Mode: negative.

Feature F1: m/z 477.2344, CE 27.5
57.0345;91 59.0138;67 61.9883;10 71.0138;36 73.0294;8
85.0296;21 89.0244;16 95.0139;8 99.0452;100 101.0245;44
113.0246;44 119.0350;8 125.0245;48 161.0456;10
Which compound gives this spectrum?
Likely formula C22H38O11 ([M-H]-, ion C22H37O11-).
Assigned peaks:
- 57.0345: C3H5O-
- 59.0138: C2H3O2-
- 71.0138: C3H3O2-
- 73.0294: C3H5O2-
- 85.0296: C4H5O2-
- 89.0244: C3H5O3-
- 95.0139: C5H3O2-
- 99.0452: C5H7O2-
- 101.0245: C4H5O3-
- 113.0246: C5H5O3-
- 119.0350: C4H7O4-
- 125.0245: C6H5O3-
- 161.0456: C6H9O5-

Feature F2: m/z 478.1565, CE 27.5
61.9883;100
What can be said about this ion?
Unknown.

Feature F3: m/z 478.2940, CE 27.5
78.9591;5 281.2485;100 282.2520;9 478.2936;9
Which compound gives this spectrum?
lysophosphatidylethanolamine; LPE 18:1; C23H46NO7P; [M-H]-. Double-bond position and branching are not determined.
Assigned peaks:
- 78.9591: O3P-
- 281.2485: C18H33O2- loss of C5H12NO5P
- 478.2936: C23H45NO7P- precursor

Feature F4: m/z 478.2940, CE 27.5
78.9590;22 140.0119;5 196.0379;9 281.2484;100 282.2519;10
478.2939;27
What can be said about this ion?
Lipid: LPE 18:1 (C23H46NO7P, [M-H]-).
Assigned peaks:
- 78.9590: O3P-
- 140.0119: C2H7NO4P-
- 196.0379: C5H11NO5P-
- 281.2484: C18H33O2- loss of C5H12NO5P
- 478.2939: C23H45NO7P- precursor

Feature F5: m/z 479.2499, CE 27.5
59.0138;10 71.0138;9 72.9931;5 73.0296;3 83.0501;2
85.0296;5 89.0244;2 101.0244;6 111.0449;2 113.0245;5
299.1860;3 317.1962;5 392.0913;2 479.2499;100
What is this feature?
Likely formula C22H40O11 ([M-H]-, ion C22H39O11-).
Assigned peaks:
- 59.0138: C2H3O2-
- 71.0138: C3H3O2-
- 72.9931: C2HO3-
- 73.0296: C3H5O2-
- 83.0501: C5H7O-
- 85.0296: C4H5O2-
- 89.0244: C3H5O3-
- 101.0244: C4H5O3-
- 111.0449: C6H7O2-
- 113.0245: C5H5O3-
- 299.1860: C16H27O5- loss of C6H12O6
- 479.2499: C22H39O11- precursor

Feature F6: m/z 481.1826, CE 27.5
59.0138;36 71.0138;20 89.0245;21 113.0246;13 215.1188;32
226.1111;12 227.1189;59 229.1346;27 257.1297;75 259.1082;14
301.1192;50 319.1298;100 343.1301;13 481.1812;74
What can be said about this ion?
Likely formula C22H30N2O10 ([M-H]-, ion C22H29N2O10-).
Assigned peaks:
- 59.0138: C2H3O2-
- 71.0138: C3H3O2-
- 89.0245: C3H5O3-
- 113.0246: C5H5O3-
- 215.1188: C13H15N2O-
- 226.1111: C14H14N2O-•
- 227.1189: C14H15N2O-
- 229.1346: C14H17N2O-
- 257.1297: C15H17N2O2-
- 259.1082: C14H15N2O3-
- 301.1192: C16H17N2O4- loss of C6H12O6
- 319.1298: C16H19N2O5- loss of C6H10O5
- 343.1301: C18H19N2O5- loss of C4H10O5
- 481.1812: C22H29N2O10- precursor

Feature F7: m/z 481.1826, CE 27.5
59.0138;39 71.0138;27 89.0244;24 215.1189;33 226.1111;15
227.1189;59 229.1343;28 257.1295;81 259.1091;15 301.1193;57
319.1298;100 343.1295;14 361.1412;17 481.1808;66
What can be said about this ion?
Likely formula C22H30N2O10 ([M-H]-, ion C22H29N2O10-).
Assigned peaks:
- 59.0138: C2H3O2-
- 71.0138: C3H3O2-
- 89.0244: C3H5O3-
- 215.1189: C13H15N2O-
- 226.1111: C14H14N2O-•
- 227.1189: C14H15N2O-
- 229.1343: C14H17N2O-
- 257.1295: C15H17N2O2-
- 259.1091: C14H15N2O3-
- 301.1193: C16H17N2O4- loss of C6H12O6
- 319.1298: C16H19N2O5- loss of C6H10O5
- 343.1295: C18H19N2O5- loss of C4H10O5
- 361.1412: C18H21N2O6- loss of C4H8O4
- 481.1808: C22H29N2O10- precursor

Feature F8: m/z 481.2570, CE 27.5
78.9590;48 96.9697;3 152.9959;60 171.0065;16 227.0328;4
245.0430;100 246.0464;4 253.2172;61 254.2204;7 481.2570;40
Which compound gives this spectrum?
Lipid: LPG 16:1 (C22H43O9P, [M-H]-).
Assigned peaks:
- 78.9590: O3P-
- 152.9959: C3H6O5P-
- 171.0065: C3H8O6P-
- 245.0430: C6H14O8P-
- 253.2172: C16H29O2-
- 481.2570: C22H42O9P- precursor

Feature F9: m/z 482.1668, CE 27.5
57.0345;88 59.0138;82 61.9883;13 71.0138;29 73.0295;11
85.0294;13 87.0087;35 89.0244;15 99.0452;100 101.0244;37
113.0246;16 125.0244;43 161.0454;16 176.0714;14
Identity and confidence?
Tentative composition C22H28NO11-.
Assigned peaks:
- 57.0345: C3H5O-
- 59.0138: C2H3O2-
- 71.0138: C3H3O2-
- 73.0295: C3H5O2-
- 85.0294: C4H5O2-
- 87.0087: C3H3O3-
- 89.0244: C3H5O3-
- 99.0452: C5H7O2-
- 101.0244: C4H5O3-
- 113.0246: C5H5O3-
- 125.0244: C6H5O3-
- 161.0454: C6H9O5-
- 176.0714: C10H10NO2-

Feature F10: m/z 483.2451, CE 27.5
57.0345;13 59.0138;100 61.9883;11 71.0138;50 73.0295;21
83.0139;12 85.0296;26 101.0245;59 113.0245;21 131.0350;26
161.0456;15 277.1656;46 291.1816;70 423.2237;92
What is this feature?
Composition C21H39O12-; not identified further. Class: Fatty Acyls.
Assigned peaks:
- 57.0345: C3H5O-
- 59.0138: C2H3O2-
- 71.0138: C3H3O2-
- 73.0295: C3H5O2-
- 83.0139: C4H3O2-
- 85.0296: C4H5O2-
- 101.0245: C4H5O3-
- 113.0245: C5H5O3-
- 131.0350: C5H7O4-
- 161.0456: C6H9O5-
- 277.1656: C13H25O6-
- 291.1816: C14H27O6- loss of C7H12O6
- 423.2237: C19H35O10- loss of C2H4O2

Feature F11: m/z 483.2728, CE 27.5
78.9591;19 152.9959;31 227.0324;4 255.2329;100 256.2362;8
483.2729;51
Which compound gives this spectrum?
Lipid: LPG 16:0 (C22H45O9P, [M-H]-). The spectrum gives chain length, not branching or attachment site.
Assigned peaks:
- 78.9591: O3P-
- 152.9959: C3H6O5P-
- 227.0324: C6H12O7P-
- 255.2329: C16H31O2-
- 483.2729: C22H44O9P- precursor

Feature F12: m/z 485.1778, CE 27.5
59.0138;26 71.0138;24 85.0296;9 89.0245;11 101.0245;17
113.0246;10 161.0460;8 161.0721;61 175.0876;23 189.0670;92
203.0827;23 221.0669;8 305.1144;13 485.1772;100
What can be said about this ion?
Likely formula C21H30N2O11 ([M-H]-, ion C21H29N2O11-).
Assigned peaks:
- 59.0138: C2H3O2-
- 71.0138: C3H3O2-
- 85.0296: C4H5O2-
- 89.0245: C3H5O3-
- 101.0245: C4H5O3-
- 113.0246: C5H5O3-
- 161.0460: C6H9O5-
- 161.0721: C9H9N2O-
- 175.0876: C10H11N2O-
- 189.0670: C10H9N2O2-
- 203.0827: C11H11N2O2-
- 221.0669: C8H13O7-
- 305.1144: C15H17N2O5- loss of C6H12O6
- 485.1772: C21H29N2O11- precursor

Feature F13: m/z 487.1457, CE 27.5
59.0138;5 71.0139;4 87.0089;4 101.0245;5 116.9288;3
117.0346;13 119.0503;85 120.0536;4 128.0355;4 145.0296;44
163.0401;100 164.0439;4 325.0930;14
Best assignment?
Likely formula C21H28O13 ([M-H]-, ion C21H27O13-). Class: Organooxygen compounds.
Assigned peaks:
- 59.0138: C2H3O2-
- 71.0139: C3H3O2-
- 87.0089: C3H3O3-
- 101.0245: C4H5O3-
- 117.0346: C8H5O-
- 119.0503: C8H7O-
- 145.0296: C9H5O2-
- 163.0401: C9H7O3-
- 325.0930: C15H17O8- loss of C6H10O5

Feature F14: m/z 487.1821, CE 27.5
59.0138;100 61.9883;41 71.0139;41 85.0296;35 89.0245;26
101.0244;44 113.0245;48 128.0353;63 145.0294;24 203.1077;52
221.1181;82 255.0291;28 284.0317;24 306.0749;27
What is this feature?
Composition C22H31O12-; not identified further.
Assigned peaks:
- 59.0138: C2H3O2-
- 71.0139: C3H3O2-
- 85.0296: C4H5O2-
- 89.0245: C3H5O3-
- 101.0244: C4H5O3-
- 113.0245: C5H5O3-
- 145.0294: C9H5O2-
- 203.1077: C13H15O2-
- 221.1181: C13H17O3-
- 306.0749: C15H14O7-•

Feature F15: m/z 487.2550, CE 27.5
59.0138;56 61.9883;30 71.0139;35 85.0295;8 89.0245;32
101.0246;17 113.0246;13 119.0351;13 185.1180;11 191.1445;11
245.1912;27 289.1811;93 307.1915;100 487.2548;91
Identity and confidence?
Composition C24H39O10-; not identified further.
Assigned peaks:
- 59.0138: C2H3O2-
- 71.0139: C3H3O2-
- 85.0295: C4H5O2-
- 89.0245: C3H5O3-
- 101.0246: C4H5O3-
- 113.0246: C5H5O3-
- 119.0351: C4H7O4-
- 185.1180: C10H17O3-
- 191.1445: C13H19O-
- 245.1912: C17H25O-
- 289.1811: C18H25O3- loss of C6H14O7
- 307.1915: C18H27O4- loss of C6H12O6
- 487.2548: C24H39O10- precursor

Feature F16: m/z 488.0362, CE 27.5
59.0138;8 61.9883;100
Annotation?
Unknown.

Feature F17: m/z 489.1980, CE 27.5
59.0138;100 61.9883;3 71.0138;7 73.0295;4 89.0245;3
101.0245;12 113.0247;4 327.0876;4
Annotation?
Likely formula C22H34O12 ([M-H]-, ion C22H33O12-).
Assigned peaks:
- 59.0138: C2H3O2-
- 71.0138: C3H3O2-
- 73.0295: C3H5O2-
- 101.0245: C4H5O3-

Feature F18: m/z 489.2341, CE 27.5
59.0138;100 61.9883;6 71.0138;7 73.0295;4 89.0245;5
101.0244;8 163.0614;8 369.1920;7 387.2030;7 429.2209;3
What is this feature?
Composition C23H37O11-; not identified further.
Assigned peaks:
- 59.0138: C2H3O2-
- 71.0138: C3H3O2-
- 89.0245: C3H5O3-
- 101.0244: C4H5O3-
- 163.0614: C6H11O5-
- 369.1920: C19H29O7- loss of C4H8O4
- 387.2030: C19H31O8- loss of C4H6O3

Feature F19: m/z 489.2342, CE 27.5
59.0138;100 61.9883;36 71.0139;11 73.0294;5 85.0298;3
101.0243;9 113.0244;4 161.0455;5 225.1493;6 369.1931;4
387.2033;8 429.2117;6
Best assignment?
Composition C23H37O11-; not identified further.
Assigned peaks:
- 59.0138: C2H3O2-
- 71.0139: C3H3O2-
- 73.0294: C3H5O2-
- 101.0243: C4H5O3-
- 113.0244: C5H5O3-
- 161.0455: C6H9O5-
- 225.1493: C13H21O3-
- 369.1931: C19H29O7- loss of C4H8O4
- 387.2033: C19H31O8- loss of C4H6O3

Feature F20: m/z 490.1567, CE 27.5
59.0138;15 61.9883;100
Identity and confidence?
The ion is best explained as C20H28NO13-.
Assigned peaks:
- 59.0138: C2H3O2-

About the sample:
Species named by the depositors: Allium macrostemon
Acquired on: Q Exactive
Title: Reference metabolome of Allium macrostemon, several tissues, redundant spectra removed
